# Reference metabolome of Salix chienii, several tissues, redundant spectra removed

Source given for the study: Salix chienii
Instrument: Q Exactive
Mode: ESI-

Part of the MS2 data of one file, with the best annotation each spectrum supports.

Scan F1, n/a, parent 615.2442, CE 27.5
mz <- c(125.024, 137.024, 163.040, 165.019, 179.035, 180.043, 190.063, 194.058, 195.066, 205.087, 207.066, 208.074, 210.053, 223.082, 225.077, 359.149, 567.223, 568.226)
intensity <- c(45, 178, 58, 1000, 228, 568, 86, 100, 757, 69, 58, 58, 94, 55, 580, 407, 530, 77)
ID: Likely formula C32H40O12 ([M-H]-, ion C32H39O12-). Confidence 0.97.
Chance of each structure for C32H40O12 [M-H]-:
- COc1cc(C(O)C(CO)Oc2c(OC)cc(C3Oc4c(OC)cc(CCCO)cc4C3CO)cc2OC)cc(OC)c1O (in silico): 14%
- not listed: 86%

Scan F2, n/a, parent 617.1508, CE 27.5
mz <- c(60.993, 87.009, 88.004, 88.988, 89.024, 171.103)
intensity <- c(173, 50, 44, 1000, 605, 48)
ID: Best formula C29H30O15 as [M-H]-; not identified further.

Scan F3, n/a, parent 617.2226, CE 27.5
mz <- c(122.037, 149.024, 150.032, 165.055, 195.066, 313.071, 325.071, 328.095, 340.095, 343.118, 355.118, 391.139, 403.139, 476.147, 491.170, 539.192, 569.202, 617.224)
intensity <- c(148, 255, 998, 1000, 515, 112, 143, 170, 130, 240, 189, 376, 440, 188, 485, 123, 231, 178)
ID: Likely formula C31H38O13 ([M-H]-, ion C31H37O13-). Confidence 0.99.
Chance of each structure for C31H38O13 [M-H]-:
- COc1cc(C(O)C(CO)Oc2c(OC)cc(C3Oc4c(OC)cc(C(O)C(O)CO)cc4C3CO)cc2OC)ccc1O: 49%
- not listed: 51%

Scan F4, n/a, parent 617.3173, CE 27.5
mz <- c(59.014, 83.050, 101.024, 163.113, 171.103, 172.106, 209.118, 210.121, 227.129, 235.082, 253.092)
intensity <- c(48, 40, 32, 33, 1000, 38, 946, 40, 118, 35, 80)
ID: Likely formula C30H50O13 ([M-H]-, ion C30H49O13-). Confidence 0.91.

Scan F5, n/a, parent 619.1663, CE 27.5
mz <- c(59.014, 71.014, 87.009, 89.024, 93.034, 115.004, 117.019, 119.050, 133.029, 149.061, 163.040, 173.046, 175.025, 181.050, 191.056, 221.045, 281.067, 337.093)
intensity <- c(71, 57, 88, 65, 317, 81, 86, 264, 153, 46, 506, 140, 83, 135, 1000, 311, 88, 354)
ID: Best ion formula, uncertain: C29H31O15-. Confidence 0.59.

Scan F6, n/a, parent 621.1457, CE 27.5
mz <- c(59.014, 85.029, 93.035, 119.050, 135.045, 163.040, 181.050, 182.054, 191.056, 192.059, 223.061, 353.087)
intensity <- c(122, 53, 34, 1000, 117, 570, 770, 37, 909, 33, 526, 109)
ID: Best ion formula, uncertain: C28H29O16-. Confidence 0.82.

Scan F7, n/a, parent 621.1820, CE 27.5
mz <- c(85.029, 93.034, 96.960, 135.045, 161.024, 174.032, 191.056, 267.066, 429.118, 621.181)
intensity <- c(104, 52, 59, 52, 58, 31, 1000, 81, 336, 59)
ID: Ion formula C29H33O15-; adduct and structure open. Confidence 0.98.

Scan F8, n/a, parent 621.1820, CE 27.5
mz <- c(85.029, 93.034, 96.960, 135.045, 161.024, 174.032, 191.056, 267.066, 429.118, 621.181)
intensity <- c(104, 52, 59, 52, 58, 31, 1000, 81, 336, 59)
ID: Ion formula C29H33O15-; adduct and structure open. Confidence 0.98.

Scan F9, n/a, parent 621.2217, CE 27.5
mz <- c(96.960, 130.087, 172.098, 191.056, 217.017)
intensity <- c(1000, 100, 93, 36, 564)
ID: No annotation.

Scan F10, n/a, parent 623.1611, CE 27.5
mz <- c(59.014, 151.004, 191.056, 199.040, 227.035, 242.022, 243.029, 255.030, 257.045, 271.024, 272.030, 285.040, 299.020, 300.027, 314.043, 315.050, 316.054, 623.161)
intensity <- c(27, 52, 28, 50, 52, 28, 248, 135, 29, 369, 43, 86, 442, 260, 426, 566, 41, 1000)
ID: Neutral formula C28H32O16 ([M-H]-); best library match isorhamnetin-3-O-rutinoside, SMILES C1(O)C(COC2OC(C)C(O)C(O)C2O)OC(Oc2c(-c3ccc(O)c(OC)c3)oc3cc(O)cc(O)c3c2=O)C(O)C1O. Could also be COc1cc(-c2oc3cc(O)cc(O)c3c(=O)c2OCC2OC(OC3OC(C)C(O)C(O)C3O)C(O)C(O)C2O)ccc1O.

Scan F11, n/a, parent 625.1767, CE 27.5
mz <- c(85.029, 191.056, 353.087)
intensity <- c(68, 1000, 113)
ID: Likely formula C28H34O16 ([M-H]-, ion C28H33O16-). Confidence 0.95.

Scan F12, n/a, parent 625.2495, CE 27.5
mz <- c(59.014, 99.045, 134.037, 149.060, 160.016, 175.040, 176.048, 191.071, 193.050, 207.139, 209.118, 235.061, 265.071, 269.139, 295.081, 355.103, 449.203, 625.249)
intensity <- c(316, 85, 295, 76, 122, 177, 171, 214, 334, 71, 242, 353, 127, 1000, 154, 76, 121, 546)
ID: Likely formula C30H42O14 ([M-H]-, ion C30H41O14-). Confidence 0.98.

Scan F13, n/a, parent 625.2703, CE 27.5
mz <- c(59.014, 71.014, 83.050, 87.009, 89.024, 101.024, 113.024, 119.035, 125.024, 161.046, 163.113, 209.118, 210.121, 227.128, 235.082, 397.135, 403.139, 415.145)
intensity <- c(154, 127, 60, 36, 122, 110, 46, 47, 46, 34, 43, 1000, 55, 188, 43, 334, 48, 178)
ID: Likely formula C27H46O16 ([M-H]-, ion C27H45O16-). Confidence 0.97.

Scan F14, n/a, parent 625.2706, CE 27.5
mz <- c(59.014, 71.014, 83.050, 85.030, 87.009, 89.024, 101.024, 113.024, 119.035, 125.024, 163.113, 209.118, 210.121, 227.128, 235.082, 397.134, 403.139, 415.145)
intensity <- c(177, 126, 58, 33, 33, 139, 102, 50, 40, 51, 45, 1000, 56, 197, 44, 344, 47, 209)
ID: Ion formula C27H45O16-; adduct and structure open. Confidence 0.98.

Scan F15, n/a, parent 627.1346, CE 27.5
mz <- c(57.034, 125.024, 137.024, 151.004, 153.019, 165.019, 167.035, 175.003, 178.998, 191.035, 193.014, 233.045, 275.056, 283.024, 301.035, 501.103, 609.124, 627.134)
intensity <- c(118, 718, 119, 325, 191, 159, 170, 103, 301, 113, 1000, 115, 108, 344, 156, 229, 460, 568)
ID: Likely formula C30H28O15 ([M-H]-, ion C30H27O15-). Confidence 1.00.

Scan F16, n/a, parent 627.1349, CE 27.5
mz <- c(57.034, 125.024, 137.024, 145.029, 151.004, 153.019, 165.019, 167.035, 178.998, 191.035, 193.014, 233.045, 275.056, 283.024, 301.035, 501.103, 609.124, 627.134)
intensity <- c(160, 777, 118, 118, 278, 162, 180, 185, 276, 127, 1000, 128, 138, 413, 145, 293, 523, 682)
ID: Likely formula C30H28O15 ([M-H]-, ion C30H27O15-). Confidence 1.00.

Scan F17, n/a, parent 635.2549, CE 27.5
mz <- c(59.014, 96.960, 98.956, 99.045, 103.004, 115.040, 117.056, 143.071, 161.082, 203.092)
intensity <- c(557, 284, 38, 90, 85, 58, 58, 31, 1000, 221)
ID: Ion formula C28H43O16-; adduct and structure open. Confidence 0.93.

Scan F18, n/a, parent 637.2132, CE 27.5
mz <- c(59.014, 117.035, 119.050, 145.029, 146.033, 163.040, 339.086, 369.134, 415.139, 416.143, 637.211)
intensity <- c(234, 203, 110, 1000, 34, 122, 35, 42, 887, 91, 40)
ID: Ion formula C30H37O15-; adduct and structure open. Confidence 0.95.

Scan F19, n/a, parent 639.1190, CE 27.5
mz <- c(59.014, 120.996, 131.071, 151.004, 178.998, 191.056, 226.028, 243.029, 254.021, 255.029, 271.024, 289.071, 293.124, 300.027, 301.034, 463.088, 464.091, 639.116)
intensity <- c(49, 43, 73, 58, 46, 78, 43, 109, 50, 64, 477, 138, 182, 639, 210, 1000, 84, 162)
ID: Likely formula C27H28O18 ([M-H]-, ion C27H27O18-). Confidence 0.98.

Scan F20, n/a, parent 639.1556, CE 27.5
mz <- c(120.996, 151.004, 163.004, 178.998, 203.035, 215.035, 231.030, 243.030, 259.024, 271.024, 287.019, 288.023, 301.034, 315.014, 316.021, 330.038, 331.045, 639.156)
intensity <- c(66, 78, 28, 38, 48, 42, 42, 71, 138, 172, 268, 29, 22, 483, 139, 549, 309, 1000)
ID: Likely formula C28H32O17 ([M-H]-, ion C28H31O17-). Confidence 0.99.

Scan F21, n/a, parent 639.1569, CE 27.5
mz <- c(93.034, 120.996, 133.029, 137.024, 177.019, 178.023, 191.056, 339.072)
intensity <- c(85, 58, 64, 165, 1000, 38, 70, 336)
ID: Likely formula C28H32O17 ([M-H]-, ion C28H31O17-). Confidence 0.95.

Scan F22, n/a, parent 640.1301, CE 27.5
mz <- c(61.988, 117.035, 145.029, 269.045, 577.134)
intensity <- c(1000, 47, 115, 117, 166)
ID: Unknown.

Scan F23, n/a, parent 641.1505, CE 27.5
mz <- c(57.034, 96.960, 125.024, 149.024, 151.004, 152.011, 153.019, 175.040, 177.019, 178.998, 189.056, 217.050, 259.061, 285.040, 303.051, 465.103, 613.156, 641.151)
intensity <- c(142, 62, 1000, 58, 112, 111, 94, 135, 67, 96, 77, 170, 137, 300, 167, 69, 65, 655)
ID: Likely formula C31H30O15 ([M-H]-, ion C31H29O15-). Confidence 0.97.
Chance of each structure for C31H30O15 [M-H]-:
- COc1cc(C=CC(=O)OCC2OC(Oc3cc(O)c4c(c3)OC(c3ccc(O)c(O)c3)C(O)C4=O)C(O)C(O)C2O)ccc1O (in silico): 12%
- not listed: 88%

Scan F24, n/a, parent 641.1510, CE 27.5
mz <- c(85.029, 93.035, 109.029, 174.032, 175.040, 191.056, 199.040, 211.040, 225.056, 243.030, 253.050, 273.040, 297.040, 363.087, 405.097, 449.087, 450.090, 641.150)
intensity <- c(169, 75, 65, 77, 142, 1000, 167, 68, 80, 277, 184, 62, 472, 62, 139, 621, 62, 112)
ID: Ion formula C31H29O15-; adduct and structure open. Confidence 0.99.

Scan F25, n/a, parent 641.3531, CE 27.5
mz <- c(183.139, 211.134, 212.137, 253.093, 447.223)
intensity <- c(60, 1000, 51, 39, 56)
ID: Best formula C33H54O12 as [M-H]-; not identified further.

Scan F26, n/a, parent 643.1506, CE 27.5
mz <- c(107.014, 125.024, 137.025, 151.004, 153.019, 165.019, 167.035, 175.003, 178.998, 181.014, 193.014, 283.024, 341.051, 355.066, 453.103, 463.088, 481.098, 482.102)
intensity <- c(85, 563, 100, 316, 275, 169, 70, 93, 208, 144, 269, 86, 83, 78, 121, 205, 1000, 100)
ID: Likely formula C27H32O18 ([M-H]-, ion C27H31O18-). Confidence 0.99.

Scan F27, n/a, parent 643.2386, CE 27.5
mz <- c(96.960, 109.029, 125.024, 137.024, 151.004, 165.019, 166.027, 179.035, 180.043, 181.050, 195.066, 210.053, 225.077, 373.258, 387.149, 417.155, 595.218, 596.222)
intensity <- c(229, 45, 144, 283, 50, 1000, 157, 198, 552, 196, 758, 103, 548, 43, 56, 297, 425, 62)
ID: Ion formula C33H39O13-; adduct and structure open. Confidence 0.99.

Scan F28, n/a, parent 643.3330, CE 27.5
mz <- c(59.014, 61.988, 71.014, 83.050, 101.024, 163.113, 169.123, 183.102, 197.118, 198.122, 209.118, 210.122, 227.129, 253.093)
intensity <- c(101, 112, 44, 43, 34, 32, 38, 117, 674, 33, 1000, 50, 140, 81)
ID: Ion formula C32H51O13-; adduct and structure open. Confidence 0.95.

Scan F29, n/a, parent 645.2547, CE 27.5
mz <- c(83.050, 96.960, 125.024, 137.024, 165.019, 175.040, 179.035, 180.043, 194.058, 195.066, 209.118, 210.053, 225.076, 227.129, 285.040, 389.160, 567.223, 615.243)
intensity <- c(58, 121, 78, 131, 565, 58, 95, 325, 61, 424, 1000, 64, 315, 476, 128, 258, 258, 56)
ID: Likely formula C33H42O13 ([M-H]-, ion C33H41O13-). Confidence 0.92.
